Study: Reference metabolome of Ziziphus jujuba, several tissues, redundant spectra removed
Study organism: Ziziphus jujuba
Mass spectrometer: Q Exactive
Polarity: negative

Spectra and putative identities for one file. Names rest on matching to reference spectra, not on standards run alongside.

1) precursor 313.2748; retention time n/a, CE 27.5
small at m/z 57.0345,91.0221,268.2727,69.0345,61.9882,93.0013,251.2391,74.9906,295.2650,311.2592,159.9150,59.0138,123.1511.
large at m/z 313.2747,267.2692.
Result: Composition C19H37O3-; not identified further. Estimated probability 1.00.
Peak assignments: 57.0345 C3H5O-; 69.0345 C4H5O-; 267.2692 C18H35O- loss of CH2O2; 313.2747 C19H37O3- (precursor)

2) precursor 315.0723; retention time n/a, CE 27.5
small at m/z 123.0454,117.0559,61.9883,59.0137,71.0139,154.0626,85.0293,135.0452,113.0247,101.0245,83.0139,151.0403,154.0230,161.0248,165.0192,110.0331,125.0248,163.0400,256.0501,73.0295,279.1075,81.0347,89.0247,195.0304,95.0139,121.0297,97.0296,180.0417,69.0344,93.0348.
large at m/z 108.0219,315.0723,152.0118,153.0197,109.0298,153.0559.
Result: Ion C13H15O9-, likely [M-H]- of C13H16O9; structure open. Likely class: Organooxygen compounds. Estimated probability 0.96.
Peak assignments: 59.0137 C2H3O2-; 71.0139 C3H3O2-; 108.0219 C6H4O2-•; 109.0298 C6H5O2-; 117.0559 C5H9O3- loss of C8H6O6; 123.0454 C7H7O2- loss of C6H8O7; 152.0118 C7H4O4-•; 153.0197 C7H5O4- loss of C6H10O5; 153.0559 C8H9O3- loss of C5H6O6; 315.0723 C13H15O9- (precursor)
Ranked candidates for C13H16O9 [M-H]-: gentisic acid 5-O-beta-glucoside, O=C(O)c1cc(OC2OC(CO)C(O)C(O)C2O)ccc1O (15%); Protocatechuic acid 4-O-beta-glucoside, O=C(O)c1ccc(OC2OC(CO)C(O)C(O)C2O)c(O)c1 (4%); 2,3-dihydroxybenzoic acid 3-O-glucoside, O=C(O)c1cccc(OC2OC(CO)C(O)C(O)C2O)c1O (3%); 2,5-dihydroxybenzoic acid 2-O-glucoside, O=C(O)c1cc(O)ccc1OC1OC(CO)C(O)C(O)C1O (3%); something else (75%)

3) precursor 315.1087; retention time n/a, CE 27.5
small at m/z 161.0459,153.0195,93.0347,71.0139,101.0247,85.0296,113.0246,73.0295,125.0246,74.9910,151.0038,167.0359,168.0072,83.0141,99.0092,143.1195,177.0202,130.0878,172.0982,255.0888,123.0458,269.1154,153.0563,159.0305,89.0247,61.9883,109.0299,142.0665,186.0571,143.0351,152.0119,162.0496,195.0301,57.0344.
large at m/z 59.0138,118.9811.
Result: C12H16O6, [M+CH3COO]-: phenylglucoside or an isomer (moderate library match). OCC1OC(Oc2ccccc2)C(O)C(O)C1O. Class: Organic oxygen compounds > Organooxygen compounds.
Peak assignments: 59.0138 C2H3O2-; 71.0139 C3H3O2-; 73.0295 C3H5O2-; 83.0141 C4H3O2-; 85.0296 C4H5O2-; 93.0347 C6H5O-; 101.0247 C4H5O3-; 113.0246 C5H5O3-; 161.0459 C6H9O5- loss of C8H10O3

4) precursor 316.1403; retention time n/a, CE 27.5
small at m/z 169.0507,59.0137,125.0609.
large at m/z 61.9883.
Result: Composition C14H22NO7-; not identified further. Estimated probability 0.91.

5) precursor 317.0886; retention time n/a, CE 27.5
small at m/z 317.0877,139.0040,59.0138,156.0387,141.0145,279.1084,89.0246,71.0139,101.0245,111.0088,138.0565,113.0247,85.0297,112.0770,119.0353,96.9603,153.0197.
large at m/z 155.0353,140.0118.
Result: Ion C13H17O9-, likely [M-H]- of C13H18O9; structure open. Likely class: Organooxygen compounds. Estimated probability 0.99.
Peak assignments: 59.0138 C2H3O2-; 140.0118 C6H4O4-•; 155.0353 C7H7O4- loss of C6H10O5; 317.0877 C13H17O9- (precursor)

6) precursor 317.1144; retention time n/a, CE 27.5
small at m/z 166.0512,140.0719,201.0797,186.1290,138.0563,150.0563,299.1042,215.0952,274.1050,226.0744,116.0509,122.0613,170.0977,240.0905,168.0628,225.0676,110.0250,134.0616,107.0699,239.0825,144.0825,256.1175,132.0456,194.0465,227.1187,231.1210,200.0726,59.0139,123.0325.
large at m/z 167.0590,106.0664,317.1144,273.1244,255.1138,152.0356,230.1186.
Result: Ion C16H17N2O5-, likely [M-H]- of C16H18N2O5; structure open. Estimated probability 0.90.
Peak assignments: 106.0664 C7H8N-; 110.0250 C5H4NO2-; 116.0509 C8H6N-; 122.0613 C7H8NO- loss of C9H9NO4; 138.0563 C7H8NO2- loss of C9H9NO3; 140.0719 C7H10NO2- loss of C9H7NO3; 150.0563 C8H8NO2- loss of C8H9NO3; 152.0356 C7H6NO3- loss of C9H11NO2; 166.0512 C8H8NO3- loss of C8H9NO2; 167.0590 C8H9NO3-•; 170.0977 C12H12N- loss of C4H5NO5; 186.1290 C13H16N- loss of C3HNO5; 201.0797 C12H11NO2-•; 225.0676 C13H9N2O2- loss of C3H8O3; 230.1186 C14H16NO2- loss of C2HNO3; 255.1138 C15H15N2O2- loss of CH2O3; 273.1244 C15H17N2O3- loss of CO2; 299.1042 C16H15N2O4- loss of H2O; 317.1144 C16H17N2O5- (precursor)

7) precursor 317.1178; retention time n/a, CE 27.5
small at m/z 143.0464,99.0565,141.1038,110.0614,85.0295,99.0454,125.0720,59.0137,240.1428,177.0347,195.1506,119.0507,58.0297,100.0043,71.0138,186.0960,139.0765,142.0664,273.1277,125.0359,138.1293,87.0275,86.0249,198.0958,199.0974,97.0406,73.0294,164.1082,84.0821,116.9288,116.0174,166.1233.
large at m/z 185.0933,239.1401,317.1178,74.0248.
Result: Ion C13H21N2O5S-, likely [M-H]- of C13H22N2O5S; structure open. Likely class: Carboxylic acids and derivatives. Estimated probability 0.99.
Peak assignments: 58.0297 C2H4NO-; 59.0137 C2H3O2-; 71.0138 C3H3O2-; 74.0248 C2H4NO2-; 85.0295 C4H5O2-; 99.0454 C5H7O2-; 99.0565 C4H7N2O-; 100.0043 C3H2NO3-; 110.0614 C6H8NO-; 119.0507 C8H7O- loss of C5H14N2O4S; 125.0720 C6H9N2O- loss of C7H12O4S; 139.0765 C8H11O2- loss of C5H10N2O3S; 141.1038 C7H13N2O- loss of C6H8O4S; 142.0664 C10H8N- loss of C3H13NO5S; 143.0464 C5H7N2O3- loss of C8H14O2S; 177.0347 C5H9N2O3S- loss of C8H12O2; 185.0933 C8H13N2O3- loss of C5H8O2S; 195.1506 C11H19N2O- loss of C2H2O4S; 239.1401 C12H19N2O3- loss of CH2O2S; 273.1277 C12H21N2O3S- loss of CO2; 317.1178 C13H21N2O5S- (precursor)

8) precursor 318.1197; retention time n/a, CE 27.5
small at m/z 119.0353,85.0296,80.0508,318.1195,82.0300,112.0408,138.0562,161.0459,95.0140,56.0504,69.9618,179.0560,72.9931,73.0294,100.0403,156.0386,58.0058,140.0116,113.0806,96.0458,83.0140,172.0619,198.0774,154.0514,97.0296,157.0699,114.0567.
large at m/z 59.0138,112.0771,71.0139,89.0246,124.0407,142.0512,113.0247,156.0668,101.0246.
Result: Ion C13H20NO8-, likely [M-H]- of C13H21NO8; structure open. Estimated probability 0.94.
Peak assignments: 56.0504 C3H6N-; 59.0138 C2H3O2-; 71.0139 C3H3O2-; 72.9931 C2HO3-; 73.0294 C3H5O2-; 80.0508 C5H6N-; 82.0300 C4H4NO-; 85.0296 C4H5O2-; 89.0246 C3H5O3-; 95.0140 C5H3O2-; 100.0403 C4H6NO2-; 101.0246 C4H5O3-; 112.0408 C5H6NO2-; 112.0771 C6H10NO-; 113.0247 C5H5O3-; 119.0353 C4H7O4- loss of C9H13NO4; 124.0407 C6H6NO2- loss of C7H14O6; 138.0562 C7H8NO2- loss of C6H12O6; 142.0512 C6H8NO3- loss of C7H12O5; 156.0668 C7H10NO3- loss of C6H10O5; 161.0459 C6H9O5- loss of C7H11NO3; 179.0560 C6H11O6- loss of C7H9NO2; 318.1195 C13H20NO8- (precursor)

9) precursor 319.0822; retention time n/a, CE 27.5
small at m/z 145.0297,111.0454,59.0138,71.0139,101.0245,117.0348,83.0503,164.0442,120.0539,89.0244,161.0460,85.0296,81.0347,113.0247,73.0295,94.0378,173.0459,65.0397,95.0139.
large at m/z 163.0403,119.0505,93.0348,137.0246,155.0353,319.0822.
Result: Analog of Dattelic acid (O=C(C=Cc1ccc(O)c(O)c1)OC1CC(C(=O)O)=CC(O)C1O); mass difference -15.9949, -O. Ion C16H15O7-, neutral C16H16O7. Reads as one oxygen fewer (a deoxy form). The formula is firmer than the structure.
Peak assignments: 65.0397 C5H5-; 73.0295 C3H5O2-; 81.0347 C5H5O-; 83.0503 C5H7O-; 93.0348 C6H5O-; 111.0454 C6H7O2-; 117.0348 C8H5O-; 119.0505 C8H7O-; 137.0246 C7H5O3- loss of C9H10O4; 145.0297 C9H5O2- loss of C7H10O5; 155.0353 C7H7O4- loss of C9H8O3; 163.0403 C9H7O3- loss of C7H8O4; 173.0459 C7H9O5- loss of C9H6O2; 319.0822 C16H15O7- (precursor)

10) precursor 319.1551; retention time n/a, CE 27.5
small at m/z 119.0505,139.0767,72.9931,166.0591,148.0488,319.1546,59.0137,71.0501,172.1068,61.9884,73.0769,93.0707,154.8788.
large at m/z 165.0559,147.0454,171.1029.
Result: Best ion formula, uncertain: C18H23O5-. Estimated probability 0.86.
Peak assignments: 72.9931 C2HO3-; 119.0505 C8H7O-; 139.0767 C8H11O2- loss of C10H12O3; 147.0454 C9H7O2- loss of C9H16O3; 165.0559 C9H9O3- loss of C9H14O2; 171.1029 C9H15O3- loss of C9H8O2; 319.1546 C18H23O5- (precursor)

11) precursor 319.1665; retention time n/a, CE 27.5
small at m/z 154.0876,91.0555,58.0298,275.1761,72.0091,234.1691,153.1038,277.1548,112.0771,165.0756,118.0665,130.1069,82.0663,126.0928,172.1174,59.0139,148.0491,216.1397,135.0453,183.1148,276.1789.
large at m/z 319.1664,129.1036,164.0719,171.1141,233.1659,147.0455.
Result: Composition C17H23N2O4-; not identified further. Likely class: Carboxylic acids and derivatives. Estimated probability 1.00.
Peak assignments: 58.0298 C2H4NO-; 72.0091 C2H2NO2-; 91.0555 C7H7-; 112.0771 C6H10NO-; 129.1036 C6H13N2O- loss of C11H10O3; 147.0455 C9H7O2- loss of C8H16N2O2; 153.1038 C8H13N2O- loss of C9H10O3; 154.0876 C8H12NO2- loss of C9H11NO2; 164.0719 C9H10NO2- loss of C8H13NO2; 171.1141 C8H15N2O2- loss of C9H8O2; 233.1659 C14H21N2O- loss of C3H2O3; 275.1761 C16H23N2O2- loss of CO2; 319.1664 C17H23N2O4- (precursor)

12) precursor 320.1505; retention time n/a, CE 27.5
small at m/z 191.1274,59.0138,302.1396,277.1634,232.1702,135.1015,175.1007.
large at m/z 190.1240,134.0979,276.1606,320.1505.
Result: Ion C17H22NO5-, likely [M-H]- of C17H23NO5; structure open. Likely class: Carboxylic acids and derivatives. Estimated probability 0.99.
Peak assignments: 134.0979 C9H12N- loss of C8H10O5; 190.1240 C12H16NO- loss of C5H6O4; 276.1606 C16H22NO3- loss of CO2; 320.1505 C17H22NO5- (precursor)

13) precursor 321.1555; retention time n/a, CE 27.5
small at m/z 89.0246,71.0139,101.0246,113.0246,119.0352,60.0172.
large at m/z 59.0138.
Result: Ion C14H25O8-, likely [M-H]- of C14H26O8; structure open. Estimated probability 0.72.
Peak assignments: 59.0138 C2H3O2-

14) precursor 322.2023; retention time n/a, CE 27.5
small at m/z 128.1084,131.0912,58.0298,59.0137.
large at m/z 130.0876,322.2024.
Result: Ion C18H28NO4-, likely [M-H]- of C18H29NO4; structure open. Likely class: Carboxylic acids and derivatives. Estimated probability 0.98.
Peak assignments: 128.1084 C7H14NO- loss of C11H14O3; 130.0876 C6H12NO2- loss of C12H16O2; 322.2024 C18H28NO4- (precursor)
Ranked candidates for C18H29NO4 [M-H]-: JA-L-Ile, CCC=CCC1C(=O)CCC1CC(=O)NC(C(=O)O)C(C)CC (30%); CCC=CCC1C(=O)CCC1CC(=O)NC(CC(C)C)C(=O)O (13%); something else (57%)

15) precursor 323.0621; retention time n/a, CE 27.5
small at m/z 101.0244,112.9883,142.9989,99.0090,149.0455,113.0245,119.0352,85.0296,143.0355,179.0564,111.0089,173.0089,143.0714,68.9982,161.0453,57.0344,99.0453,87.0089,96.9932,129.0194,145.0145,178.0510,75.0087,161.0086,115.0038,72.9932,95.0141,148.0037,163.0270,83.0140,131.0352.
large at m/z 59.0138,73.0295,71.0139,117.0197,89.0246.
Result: Ion C11H15O11-, likely [M-H]- of C11H16O11; structure open. Estimated probability 0.95.
Peak assignments: 57.0344 C3H5O-; 59.0138 C2H3O2-; 68.9982 C3HO2-; 71.0139 C3H3O2-; 73.0295 C3H5O2-; 85.0296 C4H5O2-; 87.0089 C3H3O3-; 89.0246 C3H5O3-; 96.9932 C4HO3-; 99.0090 C4H3O3-; 99.0453 C5H7O2-; 101.0244 C4H5O3-; 111.0089 C5H3O3-; 112.9883 C4HO4-; 113.0245 C5H5O3-; 117.0197 C4H5O4-; 119.0352 C4H7O4-; 142.9989 C5H3O5- loss of C6H12O6; 143.0355 C6H7O4- loss of C5H8O7; 143.0714 C7H11O3- loss of C4H4O8; 149.0455 C5H9O5- loss of C6H6O6; 161.0453 C6H9O5- loss of C5H6O6; 173.0089 C6H5O6- loss of C5H10O5; 179.0564 C6H11O6- loss of C5H4O5

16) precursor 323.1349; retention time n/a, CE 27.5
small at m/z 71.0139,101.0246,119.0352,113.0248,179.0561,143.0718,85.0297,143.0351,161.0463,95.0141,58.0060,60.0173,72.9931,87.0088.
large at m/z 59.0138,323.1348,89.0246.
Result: Ion C13H23O9-, likely [M-H]- of C13H24O9; structure open. Estimated probability 0.97.
Peak assignments: 59.0138 C2H3O2-; 71.0139 C3H3O2-; 89.0246 C3H5O3-; 101.0246 C4H5O3-; 113.0248 C5H5O3-; 119.0352 C4H7O4-; 179.0561 C6H11O6- loss of C7H12O3; 323.1348 C13H23O9- (precursor)

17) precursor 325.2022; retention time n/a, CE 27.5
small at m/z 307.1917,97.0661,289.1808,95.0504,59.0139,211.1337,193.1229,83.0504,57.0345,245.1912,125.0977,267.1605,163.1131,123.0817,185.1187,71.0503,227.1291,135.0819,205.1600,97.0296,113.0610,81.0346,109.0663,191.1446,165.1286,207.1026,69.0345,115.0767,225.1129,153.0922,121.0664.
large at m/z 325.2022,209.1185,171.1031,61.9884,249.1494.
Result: Composition C18H29O5-; not identified further. Estimated probability 1.00.
Peak assignments: 57.0345 C3H5O-; 59.0139 C2H3O2-; 69.0345 C4H5O-; 71.0503 C4H7O-; 81.0346 C5H5O-; 83.0504 C5H7O-; 95.0504 C6H7O-; 97.0296 C5H5O2-; 97.0661 C6H9O-; 109.0663 C7H9O-; 113.0610 C6H9O2-; 115.0767 C6H11O2-; 121.0664 C8H9O-; 123.0817 C8H11O-; 125.0977 C8H13O-; 135.0819 C9H11O- loss of C9H18O4; 153.0922 C9H13O2- loss of C9H16O3; 163.1131 C11H15O- loss of C7H14O4; 165.1286 C11H17O- loss of C7H12O4; 171.1031 C9H15O3- loss of C9H14O2; 185.1187 C10H17O3- loss of C8H12O2; 191.1446 C13H19O- loss of C5H10O4; 193.1229 C12H17O2- loss of C6H12O3; 205.1600 C14H21O- loss of C4H8O4; 207.1026 C12H15O3- loss of C6H14O2; 209.1185 C12H17O3- loss of C6H12O2; 211.1337 C12H19O3- loss of C6H10O2; 225.1129 C12H17O4- loss of C6H12O; 227.1291 C12H19O4- loss of C6H10O; 245.1912 C17H25O- loss of CH4O4; 249.1494 C15H21O3- loss of C3H8O2; 267.1605 C15H23O4- loss of C3H6O; 289.1808 C18H25O3- loss of 2 H2O; 307.1917 C18H27O4- loss of H2O; 325.2022 C18H29O5- (precursor)

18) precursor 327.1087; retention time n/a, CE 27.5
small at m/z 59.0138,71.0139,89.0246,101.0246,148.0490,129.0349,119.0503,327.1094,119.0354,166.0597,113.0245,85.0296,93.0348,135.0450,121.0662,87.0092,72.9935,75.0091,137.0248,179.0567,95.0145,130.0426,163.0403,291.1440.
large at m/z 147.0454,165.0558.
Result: Ion C15H19O8-, likely [M-H]- of C15H20O8; structure open. Estimated probability 0.98.
Peak assignments: 59.0138 C2H3O2-; 71.0139 C3H3O2-; 89.0246 C3H5O3-; 101.0246 C4H5O3-; 119.0503 C8H7O-; 129.0349 C9H5O- loss of C6H14O7; 147.0454 C9H7O2- loss of C6H12O6; 165.0558 C9H9O3- loss of C6H10O5; 327.1094 C15H19O8- (precursor)
Ranked candidates for C15H20O8 [M-H]-: O=C(O)C(Cc1ccccc1)OC1OC(CO)C(O)C(O)C1O (in silico) (22%); something else (78%)
